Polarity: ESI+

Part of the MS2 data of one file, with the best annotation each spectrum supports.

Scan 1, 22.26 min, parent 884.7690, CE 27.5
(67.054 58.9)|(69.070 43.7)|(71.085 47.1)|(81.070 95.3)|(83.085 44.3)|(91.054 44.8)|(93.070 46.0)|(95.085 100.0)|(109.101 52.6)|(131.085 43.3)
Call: The ion is C56H102NO6+. Class: Glycerolipids. (p = 1.00).
Annotated peaks: 67.054 C5H7+; 69.070 C5H9+; 71.085 C5H11+; 81.070 C6H9+; 83.085 C6H11+; 91.054 C7H7+; 93.070 C7H9+; 95.085 C7H11+; 109.101 C8H13+; 131.085 C10H11+

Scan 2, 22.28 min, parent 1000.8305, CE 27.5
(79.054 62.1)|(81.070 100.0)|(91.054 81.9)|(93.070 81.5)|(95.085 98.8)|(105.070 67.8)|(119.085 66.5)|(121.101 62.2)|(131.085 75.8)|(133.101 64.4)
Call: The ion is C65H110NO6+. Class: Glycerolipids. (p = 0.98).
Annotated peaks: 79.054 C6H7+; 81.070 C6H9+; 91.054 C7H7+; 93.070 C7H9+; 95.085 C7H11+; 105.070 C8H9+; 119.085 C9H11+; 121.101 C9H13+; 131.085 C10H11+; 133.101 C10H13+

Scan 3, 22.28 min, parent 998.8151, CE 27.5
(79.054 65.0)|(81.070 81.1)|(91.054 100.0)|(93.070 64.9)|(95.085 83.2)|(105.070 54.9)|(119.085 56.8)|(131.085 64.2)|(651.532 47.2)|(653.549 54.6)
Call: The ion is C65H108NO6+. Class: Glycerolipids. (p = 0.99).
Annotated peaks: 79.054 C6H7+; 81.070 C6H9+; 91.054 C7H7+; 93.070 C7H9+; 95.085 C7H11+; 105.070 C8H9+; 119.085 C9H11+; 131.085 C10H11+; 651.532 C43H71O4+; 653.549 C43H73O4+

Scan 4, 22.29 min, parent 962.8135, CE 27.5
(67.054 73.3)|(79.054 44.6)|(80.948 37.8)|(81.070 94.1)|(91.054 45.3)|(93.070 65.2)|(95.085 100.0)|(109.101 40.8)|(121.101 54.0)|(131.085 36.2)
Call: C62H108NO6+; most likely C62H104O6 as [M+NH4]+. No structure assigned. Class: Glycerolipids. (p = 0.93).
Annotated peaks: 67.054 C5H7+; 79.054 C6H7+; 81.070 C6H9+; 91.054 C7H7+; 93.070 C7H9+; 95.085 C7H11+; 109.101 C8H13+; 121.101 C9H13+; 131.085 C10H11+

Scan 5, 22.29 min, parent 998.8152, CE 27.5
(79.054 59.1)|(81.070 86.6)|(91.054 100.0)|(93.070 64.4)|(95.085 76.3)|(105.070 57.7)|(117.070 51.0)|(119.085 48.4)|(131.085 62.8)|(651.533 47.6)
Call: The ion is C65H108NO6+. (p = 0.99).
Annotated peaks: 79.054 C6H7+; 81.070 C6H9+; 91.054 C7H7+; 93.070 C7H9+; 95.085 C7H11+; 105.070 C8H9+; 117.070 C9H9+; 119.085 C9H11+; 131.085 C10H11+; 651.533 C43H71O4+

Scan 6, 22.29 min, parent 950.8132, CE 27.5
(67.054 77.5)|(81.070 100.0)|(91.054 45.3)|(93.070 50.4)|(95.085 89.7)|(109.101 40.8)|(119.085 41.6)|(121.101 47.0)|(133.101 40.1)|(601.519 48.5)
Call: Best ion formula, uncertain: C61H108NO6+.
Annotated peaks: 67.054 C5H7+; 81.070 C6H9+; 91.054 C7H7+; 93.070 C7H9+; 95.085 C7H11+; 109.101 C8H13+; 119.085 C9H11+; 121.101 C9H13+; 133.101 C10H13+; 601.519 C39H69O4+

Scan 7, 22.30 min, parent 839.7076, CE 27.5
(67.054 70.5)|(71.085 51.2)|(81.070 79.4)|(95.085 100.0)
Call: Best ion formula, uncertain: C52H96NaO6+.
Annotated peaks: 67.054 C5H7+; 71.085 C5H11+; 81.070 C6H9+; 95.085 C7H11+

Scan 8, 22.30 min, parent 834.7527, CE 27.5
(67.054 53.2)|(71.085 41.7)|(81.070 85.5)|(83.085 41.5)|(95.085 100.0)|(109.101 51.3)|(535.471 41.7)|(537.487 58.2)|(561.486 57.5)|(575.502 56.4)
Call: Lipid: TG 49:2 (C52H96O6, [M+NH4]+).
Annotated peaks: 67.054 C5H7+; 71.085 C5H11+; 81.070 C6H9+; 83.085 C6H11+; 95.085 C7H11+; 109.101 C8H13+; 535.471 C34H63O4+; 537.487 C34H65O4+; 561.486 C36H65O4+; 575.502 C37H67O4+

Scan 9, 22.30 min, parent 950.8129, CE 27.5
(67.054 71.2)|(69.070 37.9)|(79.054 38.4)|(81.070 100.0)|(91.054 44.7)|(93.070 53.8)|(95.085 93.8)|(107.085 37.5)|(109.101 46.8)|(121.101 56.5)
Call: Best ion formula, uncertain: C61H108NO6+.
Annotated peaks: 67.054 C5H7+; 69.070 C5H9+; 79.054 C6H7+; 81.070 C6H9+; 91.054 C7H7+; 93.070 C7H9+; 95.085 C7H11+; 107.085 C8H11+; 109.101 C8H13+; 121.101 C9H13+

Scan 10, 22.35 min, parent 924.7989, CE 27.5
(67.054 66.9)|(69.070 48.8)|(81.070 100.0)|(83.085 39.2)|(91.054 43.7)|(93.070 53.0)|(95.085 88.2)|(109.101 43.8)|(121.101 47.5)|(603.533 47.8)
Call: [M+NH4]+ of TG 56:6, C59H102O6 (rule-based lipid annotation). Sum composition; the individual chains are not resolved.
Annotated peaks: 67.054 C5H7+; 69.070 C5H9+; 81.070 C6H9+; 83.085 C6H11+; 91.054 C7H7+; 93.070 C7H9+; 95.085 C7H11+; 109.101 C8H13+; 121.101 C9H13+; 603.533 C39H71O4+

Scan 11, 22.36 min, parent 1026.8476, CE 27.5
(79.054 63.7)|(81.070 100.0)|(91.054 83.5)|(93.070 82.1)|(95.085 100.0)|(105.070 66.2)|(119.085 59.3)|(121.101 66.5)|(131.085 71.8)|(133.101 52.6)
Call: Best ion formula, uncertain: C67H112NO6+.
Annotated peaks: 79.054 C6H7+; 81.070 C6H9+; 91.054 C7H7+; 93.070 C7H9+; 95.085 C7H11+; 105.070 C8H9+; 119.085 C9H11+; 121.101 C9H13+; 131.085 C10H11+; 133.101 C10H13+

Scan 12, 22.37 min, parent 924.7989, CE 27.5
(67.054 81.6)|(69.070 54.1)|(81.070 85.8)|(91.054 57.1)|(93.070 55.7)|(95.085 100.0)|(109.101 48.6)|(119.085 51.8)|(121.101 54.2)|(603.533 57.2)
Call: [M+NH4]+ of TG 56:6, C59H102O6 (rule-based lipid annotation).
Annotated peaks: 67.054 C5H7+; 69.070 C5H9+; 81.070 C6H9+; 91.054 C7H7+; 93.070 C7H9+; 95.085 C7H11+; 109.101 C8H13+; 119.085 C9H11+; 121.101 C9H13+; 603.533 C39H71O4+

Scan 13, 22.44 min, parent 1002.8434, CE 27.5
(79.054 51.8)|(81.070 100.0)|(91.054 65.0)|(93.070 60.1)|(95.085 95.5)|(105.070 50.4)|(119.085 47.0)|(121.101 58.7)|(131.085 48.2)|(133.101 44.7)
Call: Level 3: TG 62:9 | C65H108O6 | [M+NH4]+.
Annotated peaks: 79.054 C6H7+; 81.070 C6H9+; 91.054 C7H7+; 93.070 C7H9+; 95.085 C7H11+; 105.070 C8H9+; 119.085 C9H11+; 121.101 C9H13+; 131.085 C10H11+; 133.101 C10H13+

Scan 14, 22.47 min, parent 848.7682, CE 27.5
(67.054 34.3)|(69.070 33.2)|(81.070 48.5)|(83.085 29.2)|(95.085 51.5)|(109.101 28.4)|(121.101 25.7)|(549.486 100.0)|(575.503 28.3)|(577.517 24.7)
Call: triacylglycerol; TG 50:2; C53H98O6; [M+NH4]+.
Annotated peaks: 67.054 C5H7+; 69.070 C5H9+; 81.070 C6H9+; 83.085 C6H11+; 95.085 C7H11+; 109.101 C8H13+; 121.101 C9H13+; 549.486 C35H65O4+; 575.503 C37H67O4+; 577.517 C37H69O4+

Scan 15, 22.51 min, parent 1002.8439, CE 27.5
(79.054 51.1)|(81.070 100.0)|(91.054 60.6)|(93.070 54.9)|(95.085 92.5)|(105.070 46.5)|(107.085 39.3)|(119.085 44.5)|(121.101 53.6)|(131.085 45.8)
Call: C65H112NO6+; most likely C65H108O6 as [M+NH4]+. No structure assigned. Class: Glycerolipids. (p = 0.99).
Annotated peaks: 79.054 C6H7+; 81.070 C6H9+; 91.054 C7H7+; 93.070 C7H9+; 95.085 C7H11+; 105.070 C8H9+; 107.085 C8H11+; 119.085 C9H11+; 121.101 C9H13+; 131.085 C10H11+

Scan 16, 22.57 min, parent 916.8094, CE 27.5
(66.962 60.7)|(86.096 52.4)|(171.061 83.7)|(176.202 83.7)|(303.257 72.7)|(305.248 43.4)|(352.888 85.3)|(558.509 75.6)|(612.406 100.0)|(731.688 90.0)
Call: No annotation.

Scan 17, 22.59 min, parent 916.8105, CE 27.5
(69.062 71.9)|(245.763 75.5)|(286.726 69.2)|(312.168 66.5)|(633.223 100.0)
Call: Unassigned.

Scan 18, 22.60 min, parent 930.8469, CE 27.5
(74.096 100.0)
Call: The ion is C59H112NO6+. Class: Glycerolipids. (p = 0.97)

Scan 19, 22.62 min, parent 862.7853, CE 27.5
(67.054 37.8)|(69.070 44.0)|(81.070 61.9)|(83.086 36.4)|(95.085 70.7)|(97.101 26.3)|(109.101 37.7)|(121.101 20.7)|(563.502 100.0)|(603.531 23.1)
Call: Level 3: TG 51:2 | C54H100O6 | [M+NH4]+. Only the total of carbons and double bonds is known.
Annotated peaks: 67.054 C5H7+; 69.070 C5H9+; 81.070 C6H9+; 83.086 C6H11+; 95.085 C7H11+; 97.101 C7H13+; 109.101 C8H13+; 121.101 C9H13+; 563.502 C36H67O4+

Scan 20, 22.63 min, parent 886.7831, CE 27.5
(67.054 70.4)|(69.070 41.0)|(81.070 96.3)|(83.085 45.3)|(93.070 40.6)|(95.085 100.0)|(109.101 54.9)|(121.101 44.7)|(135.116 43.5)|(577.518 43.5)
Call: Best ion formula, uncertain: C56H104NO6+.
Annotated peaks: 67.054 C5H7+; 69.070 C5H9+; 81.070 C6H9+; 83.085 C6H11+; 93.070 C7H9+; 95.085 C7H11+; 109.101 C8H13+; 121.101 C9H13+; 135.116 C10H15+; 577.518 C37H69O4+

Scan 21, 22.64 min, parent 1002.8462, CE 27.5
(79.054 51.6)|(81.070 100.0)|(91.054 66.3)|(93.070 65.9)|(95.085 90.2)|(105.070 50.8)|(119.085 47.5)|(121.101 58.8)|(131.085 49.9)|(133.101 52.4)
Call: C65H112NO6+; most likely C65H108O6 as [M+NH4]+. No structure assigned. (p = 0.99).
Annotated peaks: 79.054 C6H7+; 81.070 C6H9+; 91.054 C7H7+; 93.070 C7H9+; 95.085 C7H11+; 105.070 C8H9+; 119.085 C9H11+; 121.101 C9H13+; 131.085 C10H11+; 133.101 C10H13+

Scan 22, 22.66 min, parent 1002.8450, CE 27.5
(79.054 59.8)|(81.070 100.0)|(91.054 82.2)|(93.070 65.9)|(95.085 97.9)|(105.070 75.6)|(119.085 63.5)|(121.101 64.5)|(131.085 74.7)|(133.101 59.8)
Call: C65H112NO6+; most likely C65H108O6 as [M+NH4]+. No structure assigned. Class: Glycerolipids. (p = 0.99).
Annotated peaks: 79.054 C6H7+; 81.070 C6H9+; 91.054 C7H7+; 93.070 C7H9+; 95.085 C7H11+; 105.070 C8H9+; 119.085 C9H11+; 121.101 C9H13+; 131.085 C10H11+; 133.101 C10H13+

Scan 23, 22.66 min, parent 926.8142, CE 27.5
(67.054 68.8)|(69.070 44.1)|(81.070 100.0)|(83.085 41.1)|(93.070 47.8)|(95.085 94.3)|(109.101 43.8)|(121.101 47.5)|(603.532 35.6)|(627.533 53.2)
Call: triacylglycerol; TG 56:5; C59H104O6; [M+NH4]+.
Annotated peaks: 67.054 C5H7+; 69.070 C5H9+; 81.070 C6H9+; 83.085 C6H11+; 93.070 C7H9+; 95.085 C7H11+; 109.101 C8H13+; 121.101 C9H13+; 603.532 C39H71O4+; 627.533 C41H71O4+

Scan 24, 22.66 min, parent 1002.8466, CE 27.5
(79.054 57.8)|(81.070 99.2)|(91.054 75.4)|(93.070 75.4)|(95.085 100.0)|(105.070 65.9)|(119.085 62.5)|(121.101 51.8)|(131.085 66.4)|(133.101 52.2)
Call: The ion is C65H112NO6+. Class: Glycerolipids. (p = 0.99).
Annotated peaks: 79.054 C6H7+; 81.070 C6H9+; 91.054 C7H7+; 93.070 C7H9+; 95.085 C7H11+; 105.070 C8H9+; 119.085 C9H11+; 121.101 C9H13+; 131.085 C10H11+; 133.101 C10H13+

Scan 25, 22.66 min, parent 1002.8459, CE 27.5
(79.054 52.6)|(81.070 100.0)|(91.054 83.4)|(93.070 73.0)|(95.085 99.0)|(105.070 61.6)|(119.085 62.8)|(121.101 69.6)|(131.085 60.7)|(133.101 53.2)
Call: C65H112NO6+; most likely C65H108O6 as [M+NH4]+. No structure assigned. (p = 0.99).
Annotated peaks: 79.054 C6H7+; 81.070 C6H9+; 91.054 C7H7+; 93.070 C7H9+; 95.085 C7H11+; 105.070 C8H9+; 119.085 C9H11+; 121.101 C9H13+; 131.085 C10H11+; 133.101 C10H13+

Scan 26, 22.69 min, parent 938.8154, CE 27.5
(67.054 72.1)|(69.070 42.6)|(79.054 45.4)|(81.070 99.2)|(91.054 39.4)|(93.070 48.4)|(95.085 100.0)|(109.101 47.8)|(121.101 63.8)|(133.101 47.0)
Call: The ion is C60H108NO6+. Class: Glycerolipids. (p = 0.93).
Annotated peaks: 67.054 C5H7+; 69.070 C5H9+; 79.054 C6H7+; 81.070 C6H9+; 91.054 C7H7+; 93.070 C7H9+; 95.085 C7H11+; 109.101 C8H13+; 121.101 C9H13+; 133.101 C10H13+

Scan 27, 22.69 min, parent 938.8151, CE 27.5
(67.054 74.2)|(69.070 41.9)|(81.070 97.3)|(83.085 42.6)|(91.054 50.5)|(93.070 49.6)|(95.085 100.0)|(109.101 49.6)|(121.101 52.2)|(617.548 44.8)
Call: C60H108NO6+; most likely C60H104O6 as [M+NH4]+. No structure assigned. Class: Glycerolipids. (p = 0.91).
Annotated peaks: 67.054 C5H7+; 69.070 C5H9+; 81.070 C6H9+; 83.085 C6H11+; 91.054 C7H7+; 93.070 C7H9+; 95.085 C7H11+; 109.101 C8H13+; 121.101 C9H13+; 617.548 C40H73O4+

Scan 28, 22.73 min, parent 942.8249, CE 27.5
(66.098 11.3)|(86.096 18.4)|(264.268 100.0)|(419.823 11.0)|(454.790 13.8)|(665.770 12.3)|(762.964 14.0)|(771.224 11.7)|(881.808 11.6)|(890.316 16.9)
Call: No confident match or formula.

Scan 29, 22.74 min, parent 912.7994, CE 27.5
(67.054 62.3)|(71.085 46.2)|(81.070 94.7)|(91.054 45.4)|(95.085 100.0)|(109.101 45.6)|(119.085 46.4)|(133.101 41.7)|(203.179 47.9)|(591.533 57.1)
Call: The ion is C58H106NO6+. Class: Glycerolipids. (p = 0.99).
Annotated peaks: 67.054 C5H7+; 71.085 C5H11+; 81.070 C6H9+; 91.054 C7H7+; 95.085 C7H11+; 109.101 C8H13+; 119.085 C9H11+; 133.101 C10H13+; 203.179 C15H23+; 591.533 C38H71O4+

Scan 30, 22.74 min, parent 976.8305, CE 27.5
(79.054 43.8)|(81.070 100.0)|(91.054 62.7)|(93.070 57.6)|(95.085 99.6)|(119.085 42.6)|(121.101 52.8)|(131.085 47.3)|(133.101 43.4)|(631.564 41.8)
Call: C63H110NO6+; most likely C63H106O6 as [M+NH4]+. No structure assigned. Class: Glycerolipids. (p = 0.96).
Annotated peaks: 79.054 C6H7+; 81.070 C6H9+; 91.054 C7H7+; 93.070 C7H9+; 95.085 C7H11+; 119.085 C9H11+; 121.101 C9H13+; 131.085 C10H11+; 133.101 C10H13+; 631.564 C41H75O4+
